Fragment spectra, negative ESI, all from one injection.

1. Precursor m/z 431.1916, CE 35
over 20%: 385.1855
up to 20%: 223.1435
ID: The ion is C20H31O10-. Confidence 0.92. RT = 38.8 min.
Peak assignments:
  385.1855: C19H29O8-

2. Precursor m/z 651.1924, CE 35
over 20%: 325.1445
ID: The ion is C30H35O16-. Confidence 0.94. RT = 41.9 min.
Peak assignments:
  325.1445: C20H21O4-

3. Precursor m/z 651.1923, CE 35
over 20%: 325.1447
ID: The ion is C30H35O16-. Confidence 0.94. RT = 42.0 min.
Peak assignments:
  325.1447: C20H21O4-

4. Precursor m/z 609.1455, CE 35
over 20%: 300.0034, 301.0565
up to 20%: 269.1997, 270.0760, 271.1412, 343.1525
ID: The ion is C27H29O16-. Confidence 0.97. RT = 42.2 min.
Peak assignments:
  301.0565: C12H13O9-

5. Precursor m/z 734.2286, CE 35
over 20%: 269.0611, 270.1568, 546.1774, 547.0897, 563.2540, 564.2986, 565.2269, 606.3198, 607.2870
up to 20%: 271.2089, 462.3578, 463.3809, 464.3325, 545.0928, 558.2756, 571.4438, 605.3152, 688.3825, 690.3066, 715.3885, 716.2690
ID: Level 4: C33H40BrF3N7O4-. RT = 43.1 min.
Peak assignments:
  607.2870: C32H37F2N6O4-
  605.3152: C32H40FN7O4-•
  564.2986: C31H39FN5O4-
  563.2540: C31H32F3N5O2-•
  271.2089: C16H28FO2-
  270.1568: C11H20N5O3-

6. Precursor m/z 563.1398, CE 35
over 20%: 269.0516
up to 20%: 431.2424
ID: The ion is C26H27O14-. Confidence 0.99. RT = 45.5 min.
Peak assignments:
  269.0516: C8H13O10-
Structure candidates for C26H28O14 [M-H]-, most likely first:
  Apiin, O=c1cc(-c2ccc(O)cc2)oc2cc(OC3OC(CO)C(O)C(O)C3OC3OCC(O)(CO)C3O)cc(O)c12 0.13
  something else 0.87

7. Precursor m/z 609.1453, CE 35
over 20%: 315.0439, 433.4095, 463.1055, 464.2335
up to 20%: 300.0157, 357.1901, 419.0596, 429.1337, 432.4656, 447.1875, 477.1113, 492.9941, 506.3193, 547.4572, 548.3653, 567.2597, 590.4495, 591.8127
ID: The ion is C27H29O16-. Confidence 0.91. RT = 46.3 min.
Peak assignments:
  463.1055: C25H19O9-
  429.1337: C26H21O6-

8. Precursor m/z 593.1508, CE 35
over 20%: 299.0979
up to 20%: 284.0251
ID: The ion is C27H29O15-. Confidence 0.97. RT = 47.0 min.
Peak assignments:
  299.0979: C10H19O10-

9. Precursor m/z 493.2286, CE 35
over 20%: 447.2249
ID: The ion is C22H37O12-. Confidence 0.96. RT = 52.8 min.
Peak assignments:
  447.2249: C21H35O10-

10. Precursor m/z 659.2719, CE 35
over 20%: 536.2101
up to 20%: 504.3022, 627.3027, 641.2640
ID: C33H41F2N4O6S- fits the precursor and fragments; [M-H]- of C33H42F2N4O6S. Structure not assigned. RT = 54.7 min.
Peak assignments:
  641.2640: C33H39F2N4O5S-
  627.3027: C33H41F2N4O6-

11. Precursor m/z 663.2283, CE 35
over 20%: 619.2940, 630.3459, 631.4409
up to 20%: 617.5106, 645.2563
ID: Not annotated. RT = 58.6 min

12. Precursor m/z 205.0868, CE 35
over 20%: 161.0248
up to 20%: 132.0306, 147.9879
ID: The ion is C12H13O3-. Confidence 0.98. RT = 67.5 min.
Peak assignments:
  161.0248: C9H5O3-

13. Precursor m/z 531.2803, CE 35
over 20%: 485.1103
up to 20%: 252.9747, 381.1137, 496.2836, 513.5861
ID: No confident match or formula. RT = 74.1 min

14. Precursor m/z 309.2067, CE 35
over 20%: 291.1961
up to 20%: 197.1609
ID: The ion is C18H29O4-. Confidence 0.95. RT = 76.1 min.
Peak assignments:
  291.1961: C18H27O3-

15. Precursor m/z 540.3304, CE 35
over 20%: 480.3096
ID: The ion is C25H51NO9P-. Confidence 0.94. RT = 89.5 min.
Peak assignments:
  480.3096: C23H47NO7P-

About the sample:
Listed for the study as a whole: Petroselinum crispum, blank sample
Acquired on: LTQ-FT (Thermo Fisher Scientific)
Sample metadata: treatment: cultivation shelf grown; organism: Petroselinum crispum; tissue: shoot; cultivar: Paramount
Title: LC-MS analysis of parsley
